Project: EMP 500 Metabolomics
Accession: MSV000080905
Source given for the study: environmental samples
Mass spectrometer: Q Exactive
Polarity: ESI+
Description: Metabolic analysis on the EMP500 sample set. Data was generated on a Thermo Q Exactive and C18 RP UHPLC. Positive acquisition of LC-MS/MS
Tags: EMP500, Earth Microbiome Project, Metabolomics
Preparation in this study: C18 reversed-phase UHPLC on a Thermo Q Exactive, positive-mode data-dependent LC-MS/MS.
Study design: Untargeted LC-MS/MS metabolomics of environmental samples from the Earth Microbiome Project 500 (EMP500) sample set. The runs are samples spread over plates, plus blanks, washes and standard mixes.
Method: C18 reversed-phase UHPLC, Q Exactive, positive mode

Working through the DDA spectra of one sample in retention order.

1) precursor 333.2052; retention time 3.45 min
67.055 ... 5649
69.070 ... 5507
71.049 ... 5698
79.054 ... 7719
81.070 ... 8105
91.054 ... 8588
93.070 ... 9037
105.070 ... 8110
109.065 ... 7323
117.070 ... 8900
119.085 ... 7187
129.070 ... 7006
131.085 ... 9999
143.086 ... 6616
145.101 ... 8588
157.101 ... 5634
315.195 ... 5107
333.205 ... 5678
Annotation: The ion is C20H29O4+. (p = 1.00).
Peak formulas, by exact mass: m/z 67.055 C5H7+ | m/z 69.070 C5H9+ | m/z 71.049 C4H7O+ | m/z 79.054 C6H7+ | m/z 81.070 C6H9+ | m/z 91.054 C7H7+ | m/z 93.070 C7H9+ | m/z 105.070 C8H9+ | m/z 109.065 C7H9O+ | m/z 117.070 C9H9+ | m/z 119.085 C9H11+ | m/z 129.070 C10H9+ | m/z 131.085 C10H11+ | m/z 143.086 C11H11+ | m/z 145.101 C11H13+ | m/z 157.101 C12H13+ | m/z 315.195 C20H27O3+ (loss of H2O) | m/z 333.205 C20H29O4+ precursor

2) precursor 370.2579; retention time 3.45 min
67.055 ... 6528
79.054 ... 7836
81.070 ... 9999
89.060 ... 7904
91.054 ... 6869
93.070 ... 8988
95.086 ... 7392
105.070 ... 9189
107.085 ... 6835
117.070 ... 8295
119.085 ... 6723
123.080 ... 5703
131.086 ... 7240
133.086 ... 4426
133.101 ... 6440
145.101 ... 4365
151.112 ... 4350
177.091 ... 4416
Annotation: The ion is C20H36NO5+. (p = 1.00).
Peak formulas, by exact mass: m/z 67.055 C5H7+ | m/z 79.054 C6H7+ | m/z 81.070 C6H9+ | m/z 91.054 C7H7+ | m/z 93.070 C7H9+ | m/z 95.086 C7H11+ | m/z 105.070 C8H9+ | m/z 107.085 C8H11+ | m/z 117.070 C9H9+ | m/z 119.085 C9H11+ | m/z 123.080 C8H11O+ | m/z 131.086 C10H11+ | m/z 133.101 C10H13+ | m/z 145.101 C11H13+ | m/z 151.112 C10H15O+ | m/z 177.091 C11H13O2+

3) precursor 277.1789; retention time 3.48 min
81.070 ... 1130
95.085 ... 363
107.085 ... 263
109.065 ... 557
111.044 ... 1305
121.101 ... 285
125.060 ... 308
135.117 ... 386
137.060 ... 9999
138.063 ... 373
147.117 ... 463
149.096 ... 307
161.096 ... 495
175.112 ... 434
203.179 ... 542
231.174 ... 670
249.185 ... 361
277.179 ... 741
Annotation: The ion is C17H25O3+. (p = 1.00).
Peak formulas, by exact mass: m/z 81.070 C6H9+ | m/z 109.065 C7H9O+ | m/z 111.044 C6H7O2+ | m/z 137.060 C8H9O2+ | m/z 147.117 C11H15+ | m/z 161.096 C11H13O+ | m/z 175.112 C12H15O+ | m/z 203.179 C15H23+ (loss of C2H2O3) | m/z 231.174 C16H23O+ (loss of CH2O2) | m/z 277.179 C17H25O3+ precursor

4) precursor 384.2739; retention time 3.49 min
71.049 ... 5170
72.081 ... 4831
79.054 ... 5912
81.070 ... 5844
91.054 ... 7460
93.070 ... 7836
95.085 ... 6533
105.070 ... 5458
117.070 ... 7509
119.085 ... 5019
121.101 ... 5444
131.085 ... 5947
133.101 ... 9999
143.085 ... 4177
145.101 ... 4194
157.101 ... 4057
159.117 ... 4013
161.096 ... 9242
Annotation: The ion is C21H38NO5+. (p = 0.99).
Peak formulas, by exact mass: m/z 71.049 C4H7O+ | m/z 79.054 C6H7+ | m/z 81.070 C6H9+ | m/z 91.054 C7H7+ | m/z 93.070 C7H9+ | m/z 95.085 C7H11+ | m/z 105.070 C8H9+ | m/z 117.070 C9H9+ | m/z 119.085 C9H11+ | m/z 121.101 C9H13+ | m/z 131.085 C10H11+ | m/z 133.101 C10H13+ | m/z 143.085 C11H11+ | m/z 145.101 C11H13+ | m/z 157.101 C12H13+ | m/z 159.117 C12H15+ | m/z 161.096 C11H13O+

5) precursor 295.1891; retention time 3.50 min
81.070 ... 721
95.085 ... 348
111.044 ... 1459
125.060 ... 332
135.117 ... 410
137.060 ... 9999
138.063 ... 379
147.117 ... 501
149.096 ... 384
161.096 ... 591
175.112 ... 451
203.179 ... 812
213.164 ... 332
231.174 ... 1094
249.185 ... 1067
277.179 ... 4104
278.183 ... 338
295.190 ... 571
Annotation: The ion is C17H27O4+. (p = 0.99).
Peak formulas, by exact mass: m/z 81.070 C6H9+ | m/z 111.044 C6H7O2+ | m/z 135.117 C10H15+ | m/z 137.060 C8H9O2+ | m/z 147.117 C11H15+ | m/z 161.096 C11H13O+ | m/z 175.112 C12H15O+ | m/z 203.179 C15H23+ (loss of C2H4O4) | m/z 231.174 C16H23O+ (loss of CH2O2 + H2O) | m/z 249.185 C16H25O2+ (loss of CH2O2) | m/z 277.179 C17H25O3+ (loss of H2O) | m/z 295.190 C17H27O4+ precursor

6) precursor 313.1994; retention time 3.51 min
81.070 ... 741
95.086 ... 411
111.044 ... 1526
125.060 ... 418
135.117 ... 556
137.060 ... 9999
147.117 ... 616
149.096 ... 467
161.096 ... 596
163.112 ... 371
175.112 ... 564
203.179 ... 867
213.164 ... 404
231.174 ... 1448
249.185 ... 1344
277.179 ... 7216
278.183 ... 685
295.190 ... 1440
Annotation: Likely formula C17H28O5 ([M+H]+, ion C17H29O5+). (p = 0.95).
Peak formulas, by exact mass: m/z 81.070 C6H9+ | m/z 95.086 C7H11+ | m/z 111.044 C6H7O2+ | m/z 125.060 C7H9O2+ | m/z 135.117 C10H15+ | m/z 137.060 C8H9O2+ | m/z 147.117 C11H15+ | m/z 149.096 C10H13O+ | m/z 161.096 C11H13O+ | m/z 203.179 C15H23+ | m/z 213.164 C16H21+ | m/z 231.174 C16H23O+ (loss of CH6O4) | m/z 249.185 C16H25O2+ (loss of CH2O2 + H2O) | m/z 277.179 C17H25O3+ (loss of 2 H2O) | m/z 295.190 C17H27O4+ (loss of H2O)
Structure candidates for C17H28O5 [M+H]+, most likely first: 11-(2-hydroxy-3,4-dimethyl-5-oxofuran-2-yl)undecanoic acid, CC1=C(C)C(O)(CCCCCCCCCCC(=O)O)OC1=O: 0.46 | something else: 0.54

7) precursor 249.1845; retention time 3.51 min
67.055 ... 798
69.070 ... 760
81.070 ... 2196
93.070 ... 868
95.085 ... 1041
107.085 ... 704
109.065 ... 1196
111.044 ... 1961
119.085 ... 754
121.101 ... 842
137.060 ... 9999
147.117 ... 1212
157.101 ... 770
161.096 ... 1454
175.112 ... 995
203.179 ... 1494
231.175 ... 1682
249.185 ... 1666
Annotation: The ion is C16H25O2+. (p = 0.99).
Peak formulas, by exact mass: m/z 67.055 C5H7+ | m/z 69.070 C5H9+ | m/z 81.070 C6H9+ | m/z 93.070 C7H9+ | m/z 95.085 C7H11+ | m/z 107.085 C8H11+ | m/z 109.065 C7H9O+ | m/z 111.044 C6H7O2+ | m/z 119.085 C9H11+ | m/z 121.101 C9H13+ | m/z 137.060 C8H9O2+ | m/z 147.117 C11H15+ | m/z 161.096 C11H13O+ (loss of C5H12O) | m/z 175.112 C12H15O+ (loss of C4H10O) | m/z 203.179 C15H23+ (loss of CH2O2) | m/z 231.175 C16H23O+ (loss of H2O) | m/z 249.185 C16H25O2+ precursor

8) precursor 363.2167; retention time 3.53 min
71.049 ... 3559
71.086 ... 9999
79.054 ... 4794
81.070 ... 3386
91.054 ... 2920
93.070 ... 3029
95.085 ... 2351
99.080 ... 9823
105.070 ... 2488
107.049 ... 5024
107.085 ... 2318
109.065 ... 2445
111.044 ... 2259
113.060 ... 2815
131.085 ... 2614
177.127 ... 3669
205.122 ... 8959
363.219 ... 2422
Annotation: The ion is C21H31O5+. (p = 0.96).
Peak formulas, by exact mass: m/z 71.049 C4H7O+ | m/z 71.086 C5H11+ | m/z 79.054 C6H7+ | m/z 81.070 C6H9+ | m/z 91.054 C7H7+ | m/z 93.070 C7H9+ | m/z 95.085 C7H11+ | m/z 99.080 C6H11O+ | m/z 105.070 C8H9+ | m/z 107.049 C7H7O+ | m/z 107.085 C8H11+ | m/z 109.065 C7H9O+ | m/z 111.044 C6H7O2+ | m/z 113.060 C6H9O2+ | m/z 131.085 C10H11+ | m/z 177.127 C12H17O+ | m/z 205.122 C13H17O2+ | m/z 363.219 C21H31O5+ precursor

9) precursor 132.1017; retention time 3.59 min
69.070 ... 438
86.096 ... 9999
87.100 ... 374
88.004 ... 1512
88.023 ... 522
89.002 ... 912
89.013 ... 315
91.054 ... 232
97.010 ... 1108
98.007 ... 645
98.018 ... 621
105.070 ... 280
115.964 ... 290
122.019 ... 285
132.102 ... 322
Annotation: Likely formula C6H13NO2 ([M+H]+, ion C6H14NO2+). Likely class: Carboxylic acids and derivatives. (p = 0.98).
Peak formulas, by exact mass: m/z 69.070 C5H9+ (loss of CH5NO2) | m/z 86.096 C5H12N+ (loss of CH2O2) | m/z 132.102 C6H14NO2+ precursor
Structure candidates for C6H13NO2 [M+H]+, most likely first: Leucine, CC(C)CC(N)C(=O)O: 0.13 | Isoleucine, CCC(C)C(N)C(=O)O: 0.06 | Norleucine, CCCCC(N)C(=O)O: 0.04 | something else: 0.77

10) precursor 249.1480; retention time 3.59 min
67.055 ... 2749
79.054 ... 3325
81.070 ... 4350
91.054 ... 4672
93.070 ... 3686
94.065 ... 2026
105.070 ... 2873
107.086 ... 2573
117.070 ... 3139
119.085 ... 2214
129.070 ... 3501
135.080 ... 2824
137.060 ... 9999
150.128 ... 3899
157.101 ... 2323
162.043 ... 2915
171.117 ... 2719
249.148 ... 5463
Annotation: The ion is C15H21O3+. (p = 1.00).
Peak formulas, by exact mass: m/z 67.055 C5H7+ | m/z 79.054 C6H7+ | m/z 81.070 C6H9+ | m/z 91.054 C7H7+ | m/z 93.070 C7H9+ | m/z 105.070 C8H9+ | m/z 107.086 C8H11+ | m/z 117.070 C9H9+ | m/z 119.085 C9H11+ | m/z 129.070 C10H9+ | m/z 135.080 C9H11O+ | m/z 137.060 C8H9O2+ | m/z 157.101 C12H13+ (loss of C3H8O3) | m/z 171.117 C13H15+ (loss of C2H6O3) | m/z 249.148 C15H21O3+ precursor

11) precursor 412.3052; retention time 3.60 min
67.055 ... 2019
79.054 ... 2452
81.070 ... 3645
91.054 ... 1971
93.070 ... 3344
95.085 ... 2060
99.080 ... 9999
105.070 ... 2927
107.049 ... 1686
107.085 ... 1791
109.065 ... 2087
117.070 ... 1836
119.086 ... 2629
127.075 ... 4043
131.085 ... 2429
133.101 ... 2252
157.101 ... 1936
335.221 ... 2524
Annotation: The ion is C23H42NO5+. (p = 1.00).
Peak formulas, by exact mass: m/z 67.055 C5H7+ | m/z 79.054 C6H7+ | m/z 81.070 C6H9+ | m/z 91.054 C7H7+ | m/z 93.070 C7H9+ | m/z 95.085 C7H11+ | m/z 99.080 C6H11O+ | m/z 105.070 C8H9+ | m/z 107.049 C7H7O+ | m/z 107.085 C8H11+ | m/z 109.065 C7H9O+ | m/z 117.070 C9H9+ | m/z 119.086 C9H11+ | m/z 127.075 C7H11O2+ | m/z 131.085 C10H11+ | m/z 133.101 C10H13+ | m/z 157.101 C12H13+ | m/z 335.221 C20H31O4+ (loss of C3H11NO)

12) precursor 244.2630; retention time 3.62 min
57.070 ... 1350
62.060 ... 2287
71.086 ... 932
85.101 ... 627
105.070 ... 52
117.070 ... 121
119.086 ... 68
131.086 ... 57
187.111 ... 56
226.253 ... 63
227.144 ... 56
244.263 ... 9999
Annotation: Likely formula C15H33NO ([M+H]+, ion C15H34NO+). (p = 0.99).
Peak formulas, by exact mass: m/z 57.070 C4H9+ | m/z 62.060 C2H8NO+ | m/z 71.086 C5H11+ | m/z 85.101 C6H13+ | m/z 244.263 C15H34NO+ precursor
Structure candidates for C15H33NO [M+H]+, most likely first: 2-(tridecan-2-ylamino)ethanol, CCCCCCCCCCCC(C)NCCO: 0.16 | something else: 0.84

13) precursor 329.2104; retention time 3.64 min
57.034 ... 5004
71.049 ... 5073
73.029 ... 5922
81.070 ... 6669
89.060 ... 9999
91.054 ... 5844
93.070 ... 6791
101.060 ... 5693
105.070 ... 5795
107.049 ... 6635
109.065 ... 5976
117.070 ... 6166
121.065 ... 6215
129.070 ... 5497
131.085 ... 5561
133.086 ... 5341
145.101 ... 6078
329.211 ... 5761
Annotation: The ion is C21H29O3+. (p = 0.99).
Peak formulas, by exact mass: m/z 57.034 C3H5O+ | m/z 71.049 C4H7O+ | m/z 73.029 C3H5O2+ | m/z 81.070 C6H9+ | m/z 91.054 C7H7+ | m/z 93.070 C7H9+ | m/z 101.060 C5H9O2+ | m/z 105.070 C8H9+ | m/z 107.049 C7H7O+ | m/z 109.065 C7H9O+ | m/z 117.070 C9H9+ | m/z 121.065 C8H9O+ | m/z 129.070 C10H9+ | m/z 131.085 C10H11+ | m/z 145.101 C11H13+ | m/z 329.211 C21H29O3+ precursor

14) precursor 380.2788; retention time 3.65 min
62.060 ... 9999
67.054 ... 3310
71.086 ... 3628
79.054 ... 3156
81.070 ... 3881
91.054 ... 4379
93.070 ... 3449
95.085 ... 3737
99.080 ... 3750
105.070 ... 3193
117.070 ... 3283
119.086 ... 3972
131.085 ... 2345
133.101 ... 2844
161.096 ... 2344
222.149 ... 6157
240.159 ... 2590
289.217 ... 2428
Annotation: The ion is C22H38NO4+. (p = 1.00).
Peak formulas, by exact mass: m/z 62.060 C2H8NO+ | m/z 67.054 C5H7+ | m/z 71.086 C5H11+ | m/z 79.054 C6H7+ | m/z 81.070 C6H9+ | m/z 91.054 C7H7+ | m/z 93.070 C7H9+ | m/z 95.085 C7H11+ | m/z 99.080 C6H11O+ | m/z 105.070 C8H9+ | m/z 117.070 C9H9+ | m/z 119.086 C9H11+ | m/z 131.085 C10H11+ | m/z 133.101 C10H13+ | m/z 161.096 C11H13O+ | m/z 222.149 C13H20NO2+ | m/z 240.159 C13H22NO3+ | m/z 289.217 C19H29O2+ (loss of C3H9NO2)

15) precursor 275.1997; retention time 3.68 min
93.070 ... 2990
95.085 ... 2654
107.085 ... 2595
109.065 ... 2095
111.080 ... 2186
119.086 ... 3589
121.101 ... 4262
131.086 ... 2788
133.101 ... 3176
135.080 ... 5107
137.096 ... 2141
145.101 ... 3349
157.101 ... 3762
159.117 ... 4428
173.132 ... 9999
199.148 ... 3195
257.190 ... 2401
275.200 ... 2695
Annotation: The ion is C18H27O2+. (p = 1.00).
Peak formulas, by exact mass: m/z 93.070 C7H9+ | m/z 95.085 C7H11+ | m/z 107.085 C8H11+ | m/z 109.065 C7H9O+ | m/z 111.080 C7H11O+ | m/z 119.086 C9H11+ | m/z 121.101 C9H13+ | m/z 131.086 C10H11+ | m/z 133.101 C10H13+ | m/z 135.080 C9H11O+ | m/z 137.096 C9H13O+ | m/z 145.101 C11H13+ | m/z 157.101 C12H13+ | m/z 159.117 C12H15+ | m/z 173.132 C13H17+ | m/z 199.148 C15H19+ (loss of C3H8O2) | m/z 257.190 C18H25O+ (loss of H2O) | m/z 275.200 C18H27O2+ precursor

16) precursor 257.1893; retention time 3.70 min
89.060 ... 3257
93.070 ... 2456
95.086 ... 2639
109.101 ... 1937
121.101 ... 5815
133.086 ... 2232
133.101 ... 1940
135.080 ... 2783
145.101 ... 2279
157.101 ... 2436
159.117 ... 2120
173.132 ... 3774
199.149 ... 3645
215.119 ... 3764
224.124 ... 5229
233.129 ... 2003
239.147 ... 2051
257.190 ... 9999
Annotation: The ion is C18H25O+. Likely class: Prenol lipids. (p = 1.00).
Peak formulas, by exact mass: m/z 93.070 C7H9+ | m/z 95.086 C7H11+ | m/z 109.101 C8H13+ | m/z 121.101 C9H13+ | m/z 133.101 C10H13+ | m/z 135.080 C9H11O+ | m/z 145.101 C11H13+ | m/z 157.101 C12H13+ | m/z 159.117 C12H15+ (loss of C6H10O) | m/z 173.132 C13H17+ (loss of C5H8O) | m/z 199.149 C15H19+ (loss of C3H6O) | m/z 257.190 C18H25O+ precursor

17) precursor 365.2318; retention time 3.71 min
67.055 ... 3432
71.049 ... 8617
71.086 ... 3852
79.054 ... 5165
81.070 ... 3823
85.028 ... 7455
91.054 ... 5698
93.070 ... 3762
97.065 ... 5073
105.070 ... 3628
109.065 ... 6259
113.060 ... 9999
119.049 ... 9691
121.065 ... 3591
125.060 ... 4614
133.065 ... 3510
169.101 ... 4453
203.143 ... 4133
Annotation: The ion is C21H33O5+. (p = 0.99).
Peak formulas, by exact mass: m/z 67.055 C5H7+ | m/z 71.049 C4H7O+ | m/z 71.086 C5H11+ | m/z 79.054 C6H7+ | m/z 81.070 C6H9+ | m/z 85.028 C4H5O2+ | m/z 91.054 C7H7+ | m/z 93.070 C7H9+ | m/z 97.065 C6H9O+ | m/z 105.070 C8H9+ | m/z 109.065 C7H9O+ | m/z 113.060 C6H9O2+ | m/z 119.049 C8H7O+ | m/z 121.065 C8H9O+ | m/z 125.060 C7H9O2+ | m/z 133.065 C9H9O+ | m/z 169.101 C13H13+ | m/z 203.143 C14H19O+

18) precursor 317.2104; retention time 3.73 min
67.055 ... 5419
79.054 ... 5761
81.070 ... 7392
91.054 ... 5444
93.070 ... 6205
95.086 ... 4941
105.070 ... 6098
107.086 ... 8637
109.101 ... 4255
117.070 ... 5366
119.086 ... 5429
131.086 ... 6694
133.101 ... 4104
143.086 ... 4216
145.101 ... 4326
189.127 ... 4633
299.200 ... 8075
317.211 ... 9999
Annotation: The ion is C20H29O3+. (p = 1.00).
Peak formulas, by exact mass: m/z 67.055 C5H7+ | m/z 79.054 C6H7+ | m/z 81.070 C6H9+ | m/z 91.054 C7H7+ | m/z 93.070 C7H9+ | m/z 95.086 C7H11+ | m/z 105.070 C8H9+ | m/z 107.086 C8H11+ | m/z 109.101 C8H13+ | m/z 117.070 C9H9+ | m/z 119.086 C9H11+ | m/z 131.086 C10H11+ | m/z 133.101 C10H13+ | m/z 143.086 C11H11+ | m/z 145.101 C11H13+ | m/z 189.127 C13H17O+ | m/z 299.200 C20H27O2+ (loss of H2O) | m/z 317.211 C20H29O3+ precursor
Structure candidates for C20H28O3 [M+H]+, most likely first: CC(C)c1ccc2c(c1)C(O)CC1C(C)(C(=O)O)CCCC21C: 0.07 | something else: 0.93

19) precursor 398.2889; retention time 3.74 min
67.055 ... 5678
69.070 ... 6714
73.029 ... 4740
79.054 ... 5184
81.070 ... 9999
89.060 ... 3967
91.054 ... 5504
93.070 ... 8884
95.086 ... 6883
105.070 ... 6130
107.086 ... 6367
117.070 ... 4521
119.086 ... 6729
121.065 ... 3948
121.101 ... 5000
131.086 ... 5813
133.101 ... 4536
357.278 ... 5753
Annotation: Likely formula C22H36O5 ([M+NH4]+, ion C22H40NO5+). (p = 0.92).
Peak formulas, by exact mass: m/z 67.055 C5H7+ | m/z 69.070 C5H9+ | m/z 73.029 C3H5O2+ | m/z 79.054 C6H7+ | m/z 81.070 C6H9+ | m/z 91.054 C7H7+ | m/z 93.070 C7H9+ | m/z 95.086 C7H11+ | m/z 105.070 C8H9+ | m/z 107.086 C8H11+ | m/z 117.070 C9H9+ | m/z 119.086 C9H11+ | m/z 121.065 C8H9O+ | m/z 121.101 C9H13+ | m/z 131.086 C10H11+ | m/z 133.101 C10H13+

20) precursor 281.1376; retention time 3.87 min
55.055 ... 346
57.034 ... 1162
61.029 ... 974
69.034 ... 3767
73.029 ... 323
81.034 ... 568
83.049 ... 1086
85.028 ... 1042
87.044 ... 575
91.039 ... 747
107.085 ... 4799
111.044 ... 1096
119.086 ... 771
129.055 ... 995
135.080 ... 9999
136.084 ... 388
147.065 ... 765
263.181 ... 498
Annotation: The ion is C15H21O5+. (p = 1.00).
Peak formulas, by exact mass: m/z 57.034 C3H5O+ | m/z 61.029 C2H5O2+ | m/z 69.034 C4H5O+ | m/z 81.034 C5H5O+ | m/z 83.049 C5H7O+ | m/z 85.028 C4H5O2+ | m/z 87.044 C4H7O2+ | m/z 91.039 C3H7O3+ | m/z 107.085 C8H11+ | m/z 111.044 C6H7O2+ | m/z 119.086 C9H11+ | m/z 129.055 C6H9O3+ | m/z 135.080 C9H11O+ | m/z 147.065 C6H11O4+
Structure candidates for C15H22O6 [M+H-H2O]+, most likely first: Cc1ccc(C2OC(CO)C(O)C(C(O)CO)O2)cc1C: 0.27 | Cc1ccc(C2OCC(O)C(C(O)C(O)CO)O2)cc1C: 0.09 | Cc1ccc(C2OCC(O)C(C(O)C(O)CO)O2)c(C)c1: 0.07 | something else: 0.57
